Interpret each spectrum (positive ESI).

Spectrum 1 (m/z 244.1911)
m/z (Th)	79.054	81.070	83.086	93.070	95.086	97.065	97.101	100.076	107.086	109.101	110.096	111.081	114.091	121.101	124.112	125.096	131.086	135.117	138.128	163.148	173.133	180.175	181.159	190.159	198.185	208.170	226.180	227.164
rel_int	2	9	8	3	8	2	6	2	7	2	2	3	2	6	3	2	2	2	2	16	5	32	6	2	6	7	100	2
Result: Fragments: 226.180 C13H24NO2+, 180.175 C12H22N+, 163.148 C12H19+, 95.086 C7H11+, 83.086 C6H11+, 81.070 C6H9+. Likely formula C13H25NO3 ([M+H]+, ion C13H26NO3+). Class: Fatty Acyls. tR 7.4 min.
Candidates for C13H25NO3 [M+H]+, with the chance of each: 13-amino-13-oxotridecanoic acid, NC(=O)CCCCCCCCCCCC(=O)O (in silico) 0.21 | something else 0.79

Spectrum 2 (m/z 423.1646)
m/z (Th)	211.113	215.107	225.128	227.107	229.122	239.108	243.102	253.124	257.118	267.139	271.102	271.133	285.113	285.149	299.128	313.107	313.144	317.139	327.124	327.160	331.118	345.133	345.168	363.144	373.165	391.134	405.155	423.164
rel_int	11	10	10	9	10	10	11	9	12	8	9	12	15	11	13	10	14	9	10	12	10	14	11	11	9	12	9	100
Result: Fragments: 345.133 C19H21O6+, 327.160 C20H23O4+, 313.144 C19H21O4+, 299.128 C18H19O4+, 285.113 C17H17O4+, 257.118 C16H17O3+. Likely formula C21H26O9 ([M+H]+, ion C21H27O9+). tR 7.0 min.

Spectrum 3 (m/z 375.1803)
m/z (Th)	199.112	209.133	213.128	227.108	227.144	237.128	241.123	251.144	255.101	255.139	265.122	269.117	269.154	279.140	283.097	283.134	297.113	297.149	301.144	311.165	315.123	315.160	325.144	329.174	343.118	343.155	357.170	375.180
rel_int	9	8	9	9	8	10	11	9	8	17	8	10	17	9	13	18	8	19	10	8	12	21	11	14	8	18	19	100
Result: Ion formula C21H27O6+; adduct and structure open. tR 7.8 min.

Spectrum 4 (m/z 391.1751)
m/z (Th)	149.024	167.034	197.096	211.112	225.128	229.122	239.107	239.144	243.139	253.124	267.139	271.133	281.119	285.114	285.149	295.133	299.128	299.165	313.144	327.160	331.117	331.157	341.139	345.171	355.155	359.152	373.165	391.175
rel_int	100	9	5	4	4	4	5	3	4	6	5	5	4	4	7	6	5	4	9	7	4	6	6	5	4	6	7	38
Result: Ion formula C21H27O7+; adduct and structure open. tR 6.9 min.

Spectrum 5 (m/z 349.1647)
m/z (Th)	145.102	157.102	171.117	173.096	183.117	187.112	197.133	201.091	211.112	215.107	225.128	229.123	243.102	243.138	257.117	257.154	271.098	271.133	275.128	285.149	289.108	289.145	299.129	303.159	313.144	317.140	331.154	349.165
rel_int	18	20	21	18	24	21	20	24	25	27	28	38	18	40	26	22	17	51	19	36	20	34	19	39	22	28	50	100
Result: Peaks explained: 331.154 C19H23O5+, 303.159 C18H23O4+, 285.149 C18H21O3+, 271.133 C17H19O3+, 243.138 C16H19O2+, 229.123 C15H17O2+. Ion formula C19H25O6+; adduct and structure open. tR 7.0 min.

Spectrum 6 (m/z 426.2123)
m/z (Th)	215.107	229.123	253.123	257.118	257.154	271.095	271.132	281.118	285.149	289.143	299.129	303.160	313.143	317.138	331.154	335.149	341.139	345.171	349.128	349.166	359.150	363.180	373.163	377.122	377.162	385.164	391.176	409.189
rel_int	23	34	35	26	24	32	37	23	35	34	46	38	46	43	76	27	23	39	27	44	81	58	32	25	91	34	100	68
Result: Assigned ions: 391.176 C21H27O7+, 363.180 C20H27O6+, 359.150 C20H23O6+, 331.154 C19H23O5+. Likely formula C21H28O8 ([M+NH4]+, ion C21H32NO8+). tR 7.7 min.

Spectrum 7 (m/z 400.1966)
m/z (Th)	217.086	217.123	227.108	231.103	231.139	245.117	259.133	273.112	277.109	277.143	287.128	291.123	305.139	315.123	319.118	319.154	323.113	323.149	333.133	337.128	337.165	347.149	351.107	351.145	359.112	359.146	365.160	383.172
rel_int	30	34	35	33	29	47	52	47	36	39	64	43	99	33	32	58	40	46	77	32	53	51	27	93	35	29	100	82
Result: Likely formula C19H26O8 ([M+NH4]+, ion C19H30NO8+). tR 6.7 min.

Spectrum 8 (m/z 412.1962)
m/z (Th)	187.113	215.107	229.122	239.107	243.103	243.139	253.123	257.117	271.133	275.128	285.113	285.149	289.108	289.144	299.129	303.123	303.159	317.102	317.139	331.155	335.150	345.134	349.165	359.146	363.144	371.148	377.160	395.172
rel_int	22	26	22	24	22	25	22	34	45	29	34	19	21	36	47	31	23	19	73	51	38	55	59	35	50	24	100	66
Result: Likely formula C20H26O8 ([M+NH4]+, ion C20H30NO8+). tR 6.7 min.

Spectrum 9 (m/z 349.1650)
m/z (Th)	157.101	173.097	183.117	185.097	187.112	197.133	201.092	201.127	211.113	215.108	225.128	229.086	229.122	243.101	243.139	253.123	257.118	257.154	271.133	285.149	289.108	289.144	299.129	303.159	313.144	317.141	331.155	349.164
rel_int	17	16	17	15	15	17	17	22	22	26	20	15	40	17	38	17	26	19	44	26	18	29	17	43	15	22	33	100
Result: Ion formula C19H25O6+; adduct and structure open. tR 7.4 min.

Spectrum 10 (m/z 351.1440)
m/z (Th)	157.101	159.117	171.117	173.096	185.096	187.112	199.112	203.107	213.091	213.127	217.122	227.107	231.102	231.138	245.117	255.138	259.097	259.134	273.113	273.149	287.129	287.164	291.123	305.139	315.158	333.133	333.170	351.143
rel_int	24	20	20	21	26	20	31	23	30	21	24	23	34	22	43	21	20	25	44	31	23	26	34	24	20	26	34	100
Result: Ion formula C18H23O7+; adduct and structure open. tR 6.7 min.

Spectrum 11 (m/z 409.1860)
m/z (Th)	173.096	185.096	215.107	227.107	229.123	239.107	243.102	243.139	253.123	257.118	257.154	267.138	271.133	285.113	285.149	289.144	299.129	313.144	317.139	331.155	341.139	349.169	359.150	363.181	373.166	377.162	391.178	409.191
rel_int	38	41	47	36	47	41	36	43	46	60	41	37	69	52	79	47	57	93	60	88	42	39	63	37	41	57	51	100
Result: Likely formula C21H28O8 ([M+H]+, ion C21H29O8+). tR 7.2 min.

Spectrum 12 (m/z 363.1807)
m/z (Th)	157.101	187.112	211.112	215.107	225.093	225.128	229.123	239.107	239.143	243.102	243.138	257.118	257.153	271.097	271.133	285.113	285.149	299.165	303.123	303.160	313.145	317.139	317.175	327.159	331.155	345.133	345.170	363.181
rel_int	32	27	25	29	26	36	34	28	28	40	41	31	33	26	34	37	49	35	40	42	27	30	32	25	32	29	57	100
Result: Ion formula C20H27O6+; adduct and structure open. tR 7.2 min.

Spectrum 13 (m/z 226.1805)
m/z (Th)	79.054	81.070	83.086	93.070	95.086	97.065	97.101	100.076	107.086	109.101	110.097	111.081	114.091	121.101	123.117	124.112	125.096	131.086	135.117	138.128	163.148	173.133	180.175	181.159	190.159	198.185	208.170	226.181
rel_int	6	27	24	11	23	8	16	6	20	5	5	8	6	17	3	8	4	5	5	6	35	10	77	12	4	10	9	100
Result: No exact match. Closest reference: Brassylic acid, O=C(O)CCCCCCCCCCCC(=O)O ([M+H-H2O]+ 227.1642), shifted by -0.9840 (+HN -O). Ion formula C13H24NO2+. Probably O replaced by NH (such as acid to amide); the site is not known. The formula is firmer than the structure. tR 7.4 min.

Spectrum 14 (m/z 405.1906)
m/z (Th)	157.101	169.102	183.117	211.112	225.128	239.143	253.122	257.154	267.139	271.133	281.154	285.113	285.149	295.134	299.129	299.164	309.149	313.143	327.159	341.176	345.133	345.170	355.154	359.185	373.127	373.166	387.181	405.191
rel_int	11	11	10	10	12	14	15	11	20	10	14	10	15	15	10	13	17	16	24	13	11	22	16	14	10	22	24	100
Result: Peaks explained: 387.181 C22H27O6+, 373.166 C21H25O6+, 345.170 C20H25O5+, 327.159 C20H23O4+. Ion formula C22H29O7+; adduct and structure open. tR 7.9 min.

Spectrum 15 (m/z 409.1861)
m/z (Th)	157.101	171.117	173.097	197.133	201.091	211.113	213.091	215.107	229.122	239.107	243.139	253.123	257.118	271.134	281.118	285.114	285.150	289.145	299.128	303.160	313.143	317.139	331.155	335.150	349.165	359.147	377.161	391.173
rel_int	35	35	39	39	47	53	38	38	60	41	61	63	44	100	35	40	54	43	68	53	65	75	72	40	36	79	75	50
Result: Likely formula C21H28O8 ([M+H]+, ion C21H29O8+). tR 7.8 min.

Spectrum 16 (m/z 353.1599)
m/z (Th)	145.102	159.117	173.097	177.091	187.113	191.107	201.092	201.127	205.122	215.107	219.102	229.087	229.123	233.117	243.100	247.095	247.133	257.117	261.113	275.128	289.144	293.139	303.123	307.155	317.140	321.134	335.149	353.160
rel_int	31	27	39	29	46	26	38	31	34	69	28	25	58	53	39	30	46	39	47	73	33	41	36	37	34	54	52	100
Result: Likely formula C18H24O7 ([M+H]+, ion C18H25O7+). tR 6.9 min.

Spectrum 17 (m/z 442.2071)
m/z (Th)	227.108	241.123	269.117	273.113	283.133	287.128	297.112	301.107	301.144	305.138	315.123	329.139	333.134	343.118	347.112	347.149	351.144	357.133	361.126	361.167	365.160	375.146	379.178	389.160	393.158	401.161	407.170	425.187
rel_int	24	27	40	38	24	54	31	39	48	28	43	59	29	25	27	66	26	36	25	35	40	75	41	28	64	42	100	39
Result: Likely formula C21H28O9 ([M+NH4]+, ion C21H32NO9+). tR 6.8 min.

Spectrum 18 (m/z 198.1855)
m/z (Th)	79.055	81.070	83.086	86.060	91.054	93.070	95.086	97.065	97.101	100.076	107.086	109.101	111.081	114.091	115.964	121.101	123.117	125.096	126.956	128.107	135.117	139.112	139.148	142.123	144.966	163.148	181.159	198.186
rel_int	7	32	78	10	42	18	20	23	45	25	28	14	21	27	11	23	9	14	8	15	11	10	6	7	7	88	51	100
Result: Main product ions: 181.159 C12H21O+, 163.148 C12H19+, 107.086 C8H11+, 97.101 C7H13+, 83.086 C6H11+, 81.070 C6H9+. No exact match. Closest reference: 3-hydroxylauric acid, CCCCCCCCCC(O)CC(=O)O ([M+H-H2O]+ 199.1693), shifted by -0.9840 (+HN -O). That gives C12H24NO+. Probably O replaced by NH (such as acid to amide); the site is not known. The link is tentative. tR 7.4 min.

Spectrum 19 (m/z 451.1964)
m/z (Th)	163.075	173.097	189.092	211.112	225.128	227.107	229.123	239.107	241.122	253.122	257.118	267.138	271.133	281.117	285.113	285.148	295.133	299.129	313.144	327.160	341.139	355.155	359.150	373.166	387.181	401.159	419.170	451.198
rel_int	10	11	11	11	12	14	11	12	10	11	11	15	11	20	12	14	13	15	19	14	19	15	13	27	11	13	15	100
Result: Ion formula C23H31O9+; adduct and structure open. tR 7.5 min.

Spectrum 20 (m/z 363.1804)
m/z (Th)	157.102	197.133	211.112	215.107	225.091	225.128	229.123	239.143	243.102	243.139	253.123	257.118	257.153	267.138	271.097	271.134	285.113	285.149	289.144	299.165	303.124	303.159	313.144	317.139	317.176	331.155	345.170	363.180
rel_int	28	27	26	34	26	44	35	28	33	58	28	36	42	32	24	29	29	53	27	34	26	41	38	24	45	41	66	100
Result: Ion formula C20H27O6+; adduct and structure open. tR 7.7 min.

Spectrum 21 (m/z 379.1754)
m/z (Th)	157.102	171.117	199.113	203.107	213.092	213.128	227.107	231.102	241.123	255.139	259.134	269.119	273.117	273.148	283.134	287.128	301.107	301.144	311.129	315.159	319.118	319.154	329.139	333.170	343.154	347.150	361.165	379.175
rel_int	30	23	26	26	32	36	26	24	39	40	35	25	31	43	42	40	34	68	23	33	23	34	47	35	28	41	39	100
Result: Likely formula C20H26O7 ([M+H]+, ion C20H27O7+). tR 7.0 min.

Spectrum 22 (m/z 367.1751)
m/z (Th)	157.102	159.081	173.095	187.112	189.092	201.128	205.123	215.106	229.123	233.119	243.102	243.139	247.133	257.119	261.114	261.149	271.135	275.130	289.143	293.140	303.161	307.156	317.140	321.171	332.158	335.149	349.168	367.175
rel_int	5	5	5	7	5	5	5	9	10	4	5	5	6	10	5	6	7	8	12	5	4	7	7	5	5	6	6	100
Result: Likely formula C19H26O7 ([M+H]+, ion C19H27O7+). tR 7.9 min.

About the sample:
Source given for the study: environmental samples
Instrument: Q Exactive
Study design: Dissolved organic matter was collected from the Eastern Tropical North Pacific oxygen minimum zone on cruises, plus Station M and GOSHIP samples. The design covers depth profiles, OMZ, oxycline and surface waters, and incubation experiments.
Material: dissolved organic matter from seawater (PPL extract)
Setting: Station M
Extract: solid phase extraction (PPL), methanol
Method: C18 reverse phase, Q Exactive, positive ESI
Title: Lab ETNP 2017 and 2018
Accession: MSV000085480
